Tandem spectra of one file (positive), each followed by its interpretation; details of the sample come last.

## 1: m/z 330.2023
217.1191: 100 <C9H17N2O4+>
70.0659: 38 <C4H8N+>
102.0558: 33 <C4H8NO2+>
173.0913: 31 <C7H13N2O3+>
86.0969: 27 <C5H12N+>
132.1019: 23 <C6H14NO2+>
110.0712: 22 <C5H8N3+>
155.0839: 22
197.1288: 15 <C10H17N2O2+>
129.1022: 14 <C6H13N2O+>
84.0812: 14 <C5H10N+>
218.1182: 13 <C13H16NO2+>
149.0611: 11
84.0455: 11 <C4H6NO+>
123.0797: 10
112.0887: 9
127.0853: 9
124.0827: 8
183.1492: 8 <C10H19N2O+>
93.0727: 8
175.0346: 7 <C5H7N2O5+>
142.0860: 7 <C7H12NO2+>
97.0771: 7 <C5H9N2+>
111.0805: 7 <C7H11O+>
215.1411: 7
153.0457: 7
157.1337: 7 <C8H17N2O+>
105.0322: 7
Call: Likely formula C15H27N3O5 ([M+H]+, ion C15H28N3O5+). Confidence 0.92. Retention time: 1.2 min.
Chance of each structure for C15H27N3O5 [M+H]+: Ile-Pro-Thr, CCC(C)C(N)C(=O)N1CCCC1C(=O)NC(C(=O)O)C(C)O 8%; Leu-Thr-Pro, CC(C)CC(N)C(=O)NC(C(=O)N1CCCC1C(=O)O)C(C)O 4%; not listed 88%

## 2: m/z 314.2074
215.1388: 100 <C10H19N2O3+ loss of C5H9NO>
70.0655: 52 <C4H8N+>
157.0988: 17
229.1570: 14 <C14H19N3+•>
216.1432: 13
86.0959: 13 <C5H12N+>
258.1448: 9 <C11H20N3O4+ loss of C4H8>
129.0681: 7
129.1033: 7 <C6H13N2O+>
72.0829: 7
197.1313: 6
172.0760: 6 <C11H10NO+>
191.0014: 5
123.0805: 5
169.1347: 5 <C9H17N2O+>
99.0454: 5
147.1190: 5
254.1016: 5
179.1076: 5 <C11H15O2+>
165.0923: 5
84.0456: 4
139.0679: 4
167.0775: 4
257.1586: 4
Call: Likely formula C15H27N3O4 ([M+H]+, ion C15H28N3O4+). Confidence 0.95. Retention time: 1.4 min.
Chance of each structure for C15H27N3O4 [M+H]+: Val-Pro-Val, CC(C)C(N)C(=O)N1CCCC1C(=O)NC(C(=O)O)C(C)C 21%; Pro-Val-Val, CC(C)C(NC(=O)C(NC(=O)C1CCCN1)C(C)C)C(=O)O 6%; not listed 73%

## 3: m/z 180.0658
105.0340: 100 <C7H5O+ loss of C2H5NO2>
77.0391: 29 <C6H5+>
95.0499: 15 <C6H7O+ loss of C3H3NO2>
106.0373: 6
Call: Ion formula C9H10NO3+; adduct and structure open. Confidence 1.00. Retention time: 1.4 min.

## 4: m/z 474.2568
215.1398: 100 <C10H19N2O3+>
287.1004: 94
198.0762: 66
215.1021: 61 <C9H15N2O4+>
86.0967: 49 <C5H12N+>
232.1295: 47 <C9H18N3O4+>
243.1341: 41 <C11H19N2O4+>
152.0708: 35 <C8H10NO2+>
173.0922: 33 <C7H13N2O3+>
358.1591: 31 <C15H24N3O7+>
280.1303: 26 <C13H18N3O4+>
226.0824: 22 <C9H12N3O4+>
244.0943: 17
288.1024: 14
102.0546: 14 <C4H8NO2+>
216.0971: 14 <C8H14N3O4+>
169.0966: 13 <C8H13N2O2+>
186.1241: 13 <C8H16N3O2+>
357.1754: 11 <C15H25N4O6+>
216.1464: 11 <C8H18N5O2+>
129.1022: 10 <C6H13N2O+>
199.0762: 9 <C13H11O2+>
233.1328: 9
123.0516: 9
244.1361: 8
281.1327: 8
127.0871: 8 <C6H11N2O+>
155.0823: 8 <C7H11N2O2+>
Call: Likely formula C20H35N5O8 ([M+H]+, ion C20H36N5O8+). Confidence 0.97. Retention time: 1.9 min.

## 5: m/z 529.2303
130.0501: 100 <C5H8NO3+>
265.1182: 50 <C13H17N2O4+>
136.0758: 17 <C8H10NO+>
147.0764: 17 <C5H11N2O3+>
129.0662: 13 <C5H9N2O2+>
287.1012: 12 <C15H15N2O4+>
248.0923: 9 <C13H14NO4+>
266.1215: 7
247.1078: 6 <C13H15N2O3+>
131.0529: 4
84.0449: 4 <C4H6NO+>
91.0544: 4 <C7H7+>
219.1131: 2
Call: Ion formula C26H33N4O8+; adduct and structure open. Likely class: Carboxylic acids and derivatives. Confidence 1.00. Retention time: 1.9 min.
Chance of each structure for C13H16N2O4 [2M+H]+: Phenylacetylglutamine, NC(=O)CCC(NC(=O)Cc1ccccc1)C(=O)O 30%; not listed 70%

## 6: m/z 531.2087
136.0758: 100 <C8H10NO+>
265.1176: 40 <C13H17N2O4+>
182.0805: 20 <C9H12NO3+>
287.0988: 14 <C10H15N4O6+>
239.1025: 13 <C11H15N2O4+>
293.1137: 12 <C14H17N2O5+>
130.0503: 11 <C5H8NO3+>
350.1337: 9 <C16H20N3O6+>
165.0546: 8 <C9H9O3+>
137.0782: 8
266.1186: 7
193.0976: 6 <C10H13N2O2+>
202.0867: 6 <C12H12NO2+>
102.0550: 5 <C4H8NO2+>
220.0975: 5 <C12H14NO3+>
119.0510: 4
247.1058: 4
183.0842: 3
143.1172: 3
288.1080: 3
169.0626: 3
259.0747: 3
197.0552: 3
215.1387: 2
264.1018: 2
166.0554: 2
185.0939: 2
166.0844: 2
Call: Likely formula C25H30N4O9 ([M+H]+, ion C25H31N4O9+). Likely class: Polypeptides. Confidence 0.97. Retention time: 2.2 min.
Chance of each structure for C25H30N4O9 [M+H]+: NC(Cc1ccc(O)cc1)C(=O)NC(CCC(=O)O)C(=O)NCC(=O)NC(Cc1ccc(O)cc1)C(=O)O (in silico) 21%; not listed 79%

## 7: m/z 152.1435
135.1169: 100 <C10H15+ loss of NH3>
136.1204: 13
93.0701: 13 <C7H9+ loss of C3H9N>
107.0856: 11 <C8H11+ loss of C2H7N>
79.0545: 7 <C6H7+ loss of C4H11N>
91.0545: 3
81.0704: 3
Call: Ion formula C10H18N+; adduct and structure open. Likely class: Organonitrogen compounds. Confidence 1.00. Retention time: 2.4 min.

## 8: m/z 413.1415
136.0616: 100
162.0413: 61 <C6H4N5O+>
152.1439: 45
281.1003: 36 <C10H13N6O4+>
135.1177: 29
153.1475: 11
137.0630: 7
120.0682: 7
239.0862: 7
305.1029: 5
85.0314: 5
282.1053: 5
129.1022: 5
86.0965: 4
149.0108: 4
136.1190: 4
Call: C15H20N6O8, [M+H]+: N6-Threonylcarbamoyladenosine or an isomer (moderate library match). CC(O)C(NC(=O)Nc1ncnc2c1ncn2C1OC(CO)C(O)C1O)C(=O)O. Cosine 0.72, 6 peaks. Retention time: 2.6 min.

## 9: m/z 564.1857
388.1536: 100 <C19H23ClN5O2+>
176.0822: 65 <C9H10N3O+>
390.1511: 32
564.1854: 29 <C25H31ClN5O8+ (precursor)>
389.1570: 25
148.0510: 9 <C7H6N3O+>
177.0857: 7
391.1540: 5
148.0870: 2
Call: Likely formula C25H30ClN5O8 ([M+H]+, ion C25H31ClN5O8+). Confidence 0.98. Retention time: 2.8 min.
Chance of each structure for C25H30ClN5O8 [M+H]+: O=C(O)C1OC(Oc2ccc(N3CCN(CCCn4nc5ccccn5c4=O)CC3)cc2Cl)C(O)C(O)C1O (in silico) 21%; not listed 79%

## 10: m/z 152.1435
135.1168: 100 <C10H15+ loss of NH3>
93.0701: 12 <C7H9+ loss of C3H9N>
136.1203: 12
107.0855: 10 <C8H11+ loss of C2H7N>
79.0547: 6 <C6H7+ loss of C4H11N>
91.0547: 4
81.0699: 2
Call: Ion formula C10H18N+; adduct and structure open. Confidence 1.00. Retention time: 2.9 min.

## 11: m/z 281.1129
170.0440: 100 <C7H8NO4+>
107.0492: 68 <C7H7O+>
124.0871: 57
108.0448: 45 <C6H6NO+>
156.0118: 30
114.0551: 26 <C5H8NO2+>
204.0440: 26
186.0329: 26
84.0446: 22 <C4H6NO+>
92.0496: 21 <C6H6N+>
213.1150: 13
79.0541: 12 <C6H7+>
77.0387: 11 <C6H5+>
279.0907: 9
124.0391: 8 <C6H6NO2+>
105.0445: 7 <C6H5N2+>
122.0717: 7
123.0774: 6
129.1026: 6 <C6H13N2O+>
120.0806: 5 <C8H10N+>
142.0524: 5
125.0895: 4
152.0710: 4 <C8H10NO2+>
171.0465: 4
84.0806: 4 <C5H10N+>
95.0593: 4
86.0967: 4
125.0704: 3
Call: Likely formula C13H16N2O5 ([M+H]+, ion C13H17N2O5+). Confidence 0.91. Retention time: 2.9 min.
Chance of each structure for C13H16N2O5 [M+H]+: 5-amino-5-oxo-2-[(2-phenoxyacetyl)amino]pentanoic acid, NC(=O)CCC(NC(=O)COc1ccccc1)C(=O)O (in silico) 22%; not listed 78%

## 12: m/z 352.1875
120.0811: 100 <C8H10N+>
207.1135: 59 <C11H15N2O2+>
162.0920: 24 <C10H12NO+>
144.0826: 17
86.0968: 15 <C5H12N+>
208.1161: 12
350.1884: 12
129.1024: 10 <C6H13N2O+>
130.0631: 8
70.0665: 8
84.0816: 7 <C5H10N+>
136.0754: 6 <C8H10NO+>
110.0698: 6
133.0017: 6
175.1200: 6
72.0806: 5 <C4H10N+>
163.0945: 5
293.1688: 5
265.1584: 4
132.0803: 4
195.9907: 4
197.1078: 4
170.0581: 4
159.0934: 4
112.0832: 3
130.0871: 3
183.1124: 3
195.0848: 3
Call: Likely formula C17H25N3O5 ([M+H]+, ion C17H26N3O5+). Confidence 0.94. Retention time: 3.2 min.

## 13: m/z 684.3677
230.1140: 100
342.1774: 71
455.2609: 52
297.1565: 47
243.1088: 38
343.1951: 37
684.3666: 32 <C29H50N9O10+ (precursor)>
325.1522: 32
314.1822: 27
324.1675: 21
427.2663: 20
214.1180: 17 <C9H16N3O3+>
327.2022: 16
296.1705: 16
438.2373: 13 <C20H32N5O6+>
456.2636: 12
186.0875: 12 <C7H12N3O3+>
437.2500: 12
666.3559: 11 <C29H48N9O9+ loss of H2O>
410.2399: 11
231.1163: 10
242.1492: 10 <C11H20N3O3+>
129.1012: 7
213.0873: 7
298.1587: 7
326.1549: 6
299.2097: 6
344.1963: 6
Call: Likely formula C29H49N9O10 ([M+H]+, ion C29H50N9O10+). Likely class: Polypeptides. Confidence 0.99. Retention time: 3.2 min.

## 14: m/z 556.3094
230.1135: 100
214.1191: 38 <C9H16N3O3+>
186.1248: 16 <C8H16N3O2+>
213.0878: 12
231.1165: 10
72.0813: 7 <C4H10N+>
136.0748: 7 <C8H10NO+>
86.0972: 7 <C5H12N+>
343.1974: 6 <C15H27N4O5+>
70.0657: 6 <C4H8N+>
299.2066: 5
212.1030: 5 <C9H14N3O3+>
215.1280: 4
133.0606: 4
265.1189: 3
102.0555: 3
243.1341: 3
283.1800: 3
129.1028: 3
132.1028: 2
327.1998: 2
311.1760: 2
183.1483: 2
Call: Likely formula C24H41N7O8 ([M+H]+, ion C24H42N7O8+). Confidence 0.91. Retention time: 3.2 min.

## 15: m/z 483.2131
180.1021: 100 <C10H14NO2+>
421.2127: 48 <C25H29N2O4+ loss of CH2O3>
404.1740: 41 <C24H24N2O4+•>
465.2011: 27 <C26H29N2O6+ loss of H2O>
405.1790: 18
419.1977: 16 <C25H27N2O4+ loss of CH2O2 + H2O>
447.1913: 15 <C26H27N2O5+ loss of 2 H2O>
361.1920: 14 <C23H25N2O2+>
181.1057: 13
241.1341: 13 <C15H17N2O+>
406.1883: 12
422.2144: 11
314.1619: 10
256.0971: 9 <C15H14NO3+>
315.1694: 8 <C18H23N2O3+>
387.1696: 8 <C24H23N2O3+ loss of C2H8O4>
466.2047: 7
299.1388: 7 <C17H19N2O3+>
301.1557: 7 <C17H21N2O3+>
284.1274: 7 <C17H18NO3+>
348.1837: 7
138.0915: 6 <C8H12NO+>
313.1551: 6 <C18H21N2O3+>
420.1986: 6
312.1469: 6
448.1964: 5
120.0816: 5 <C8H10N+>
242.1241: 4 <C8H20NO7+>
Call: Likely formula C26H30N2O7 ([M+H]+, ion C26H31N2O7+). Confidence 0.90. Retention time: 3.3 min.

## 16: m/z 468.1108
176.0820: 100 <C9H10N3O+>
388.1544: 61 <C19H23ClN5O2+ loss of SO3>
148.0509: 32 <C7H6N3O+>
390.1511: 22
389.1574: 15
177.0848: 12
120.0810: 10 <C8H10N+>
148.0868: 9 <C8H10N3+>
129.1022: 8 <C6H13N2O+>
468.1104: 6 <C19H23ClN5O5S+ (precursor)>
86.0968: 6 <C5H12N+>
307.1624: 5
136.0768: 3
205.1075: 3
404.1729: 3
229.1540: 3
215.1391: 3
244.1305: 3
258.1453: 2
130.0648: 2
391.1498: 2
253.1097: 2
281.1396: 2
84.0462: 2
70.0666: 2
110.0697: 2
187.1056: 2
226.1211: 2
Call: Likely formula C19H22ClN5O5S ([M+H]+, ion C19H23ClN5O5S+). Confidence 0.94. Retention time: 3.3 min.
Chance of each structure for C19H22ClN5O5S [M+H]+: O=c1n(CCCN2CCN(c3ccc(OS(=O)(=O)O)c(Cl)c3)CC2)nc2ccccn12 (in silico) 14%; O=c1n(CCCN2CCN(c3ccc(Cl)c(OS(=O)(=O)O)c3)CC2)nc2ccccn12 (in silico) 8%; not listed 78%

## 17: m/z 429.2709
229.1550: 100 <C11H21N2O3+>
173.1283: 43 <C8H17N2O2+>
70.0655: 18 <C4H8N+>
230.1574: 16
129.1030: 11 <C6H13N2O+>
86.0968: 10 <C5H12N+>
201.1245: 9 <C9H17N2O3+>
215.1383: 8 <C10H19N2O3+>
120.0794: 8
136.0755: 7 <C8H10NO+>
229.1192: 6 <C10H17N2O4+>
101.0703: 6 <C4H9N2O+>
183.1496: 6 <C10H19N2O+>
174.1331: 4
128.1067: 4
84.0820: 3
84.0443: 3
132.1027: 3
159.0905: 3
72.0818: 3
110.0718: 3
200.1368: 3
231.1634: 2
197.1265: 2
203.1384: 2
Call: Likely formula C20H36N4O6 ([M+H]+, ion C20H37N4O6+). Confidence 0.97. Retention time: 3.4 min.
Chance of each structure for C20H36N4O6 [M+H]+: CCC(C)C(NC(=O)C1CCCN1C(=O)C(NC(=O)C(N)C(C)O)C(C)C)C(=O)O (in silico) 7%; CC(C)CC(NC(=O)C1CCCN1C(=O)C(NC(=O)C(N)C(C)O)C(C)C)C(=O)O (in silico) 6%; not listed 87%

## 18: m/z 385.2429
229.1549: 100 <C11H21N2O3+>
136.0759: 65 <C8H10NO+>
129.1022: 42 <C6H13N2O+>
70.0662: 29 <C4H8N+>
120.0812: 27 <C8H10N+>
86.0963: 26 <C5H12N+>
215.1388: 21 <C10H19N2O3+>
119.0498: 11 <C8H7O+>
143.1177: 11 <C7H15N2O+>
166.0858: 11 <C9H12NO2+>
72.0815: 10 <C4H10N+>
230.1566: 9
201.1224: 9 <C9H17N2O3+>
110.0705: 9 <C5H8N3+>
199.1782: 9
213.0855: 9 <C9H13N2O4+>
197.0816: 8
157.1028: 6
147.1166: 6 <C11H15+>
137.0795: 5
102.0547: 5 <C4H8NO2+>
84.0812: 5 <C5H10N+>
130.0870: 5 <C6H12NO2+>
123.0812: 5
285.0856: 5
132.0998: 5
91.0539: 5 <C7H7+>
199.0881: 4 <C12H11N2O+>
Call: Likely formula C18H32N4O5 ([M+H]+, ion C18H33N4O5+). Confidence 0.94. Retention time: 3.4 min.
Chance of each structure for C18H32N4O5 [M+H]+: CCC(C)C(NC(=O)C1CCCN1C(=O)C(NC(=O)CN)C(C)C)C(=O)O (in silico) 12%; CC(C)CC(NC(=O)C1CCCN1C(=O)C(NC(=O)CN)C(C)C)C(=O)O (in silico) 5%; not listed 83%

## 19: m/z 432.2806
133.0854: 100 <C6H13O3+>
89.0601: 65 <C4H9O2+>
215.1391: 40
86.0969: 36
177.1127: 29 <C8H17O4+>
201.1236: 25
110.0711: 17
243.1320: 16
129.1028: 15
187.1432: 12
189.1248: 11
216.1394: 10 <C14H18NO+>
254.0832: 10
84.0805: 9
143.1171: 9
415.2515: 8 <C18H39O10+ loss of NH3>
102.0553: 8
136.0754: 8
362.1669: 7
173.1306: 7
134.0889: 7
70.0640: 7
187.0710: 7
300.1570: 7
120.0811: 7
132.1007: 6
229.1193: 6
87.0437: 5 <C4H7O2+>
Call: Ion formula C18H42NO10+; adduct and structure open. Confidence 1.00. Retention time: 3.5 min.

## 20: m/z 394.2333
136.0756: 100 <C8H10NO+>
238.1810: 26 <C14H24NO2+>
249.1608: 18 <C14H21N2O2+>
120.0808: 18 <C8H10N+>
86.0961: 13 <C5H12N+>
110.0710: 10 <C5H8N3+>
137.0801: 8
129.1007: 7
70.0654: 4 <C4H8N+>
264.1592: 4 <C15H22NO3+>
187.1061: 4
231.1689: 4
119.0484: 4
239.1824: 4
84.0814: 3
142.0869: 3
236.1623: 3
118.0850: 3
84.0440: 3
183.1112: 3
235.1422: 3
229.1157: 3
249.1248: 3
176.0828: 2
156.0756: 2
233.1254: 2
121.0831: 2
112.0838: 2
Call: Best formula C20H31N3O5 as [M+H]+; not identified further. Retention time: 3.5 min.

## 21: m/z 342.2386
229.1546: 100 <C11H21N2O3+>
70.0657: 25 <C4H8N+>
183.1486: 13 <C10H19N2O+>
86.0968: 11 <C5H12N+>
230.1588: 11
120.0809: 4
211.1444: 3 <C11H19N2O2+>
98.0591: 2 <C5H8NO+>
132.1022: 2 <C6H14NO2+>
Call: Putatively diprotin A (C17H31N3O4, [M+H]+): CCC(C)C(N)C(=O)N1CCCC1C(=O)NC(C(=O)O)C(C)CC No standard was run, so an isomer is possible. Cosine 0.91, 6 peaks. Retention time: 3.6 min.

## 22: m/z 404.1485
176.0820: 100 <C9H10N3O+>
205.1085: 49 <C10H13N4O+>
148.0508: 35 <C7H6N3O+>
372.1226: 18 <C18H19ClN5O2+ loss of CH4O>
225.0795: 18 <C11H14ClN2O+>
294.1009: 10 <C14H17ClN3O2+>
177.0850: 9
210.0554: 8
210.0878: 7
148.0870: 6 <C8H10N3+>
404.1484: 6 <C19H23ClN5O3+ (precursor)>
374.1203: 6
162.0668: 5 <C8H8N3O+>
206.1112: 5
227.0756: 4
211.0627: 4
231.1229: 3
373.1254: 3
182.0373: 3
184.0510: 3
296.0984: 2
149.0537: 2
386.1378: 2
Call: Likely formula C19H22ClN5O3 ([M+H]+, ion C19H23ClN5O3+). Confidence 0.93. Retention time: 3.7 min.

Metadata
Source: Homo sapiens
Acquired on: maXis
Study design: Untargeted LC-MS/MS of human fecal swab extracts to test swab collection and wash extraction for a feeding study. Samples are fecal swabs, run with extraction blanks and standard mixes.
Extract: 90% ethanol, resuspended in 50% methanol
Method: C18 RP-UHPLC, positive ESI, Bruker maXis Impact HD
Material: feces (swab extract)
Data set: feeding study
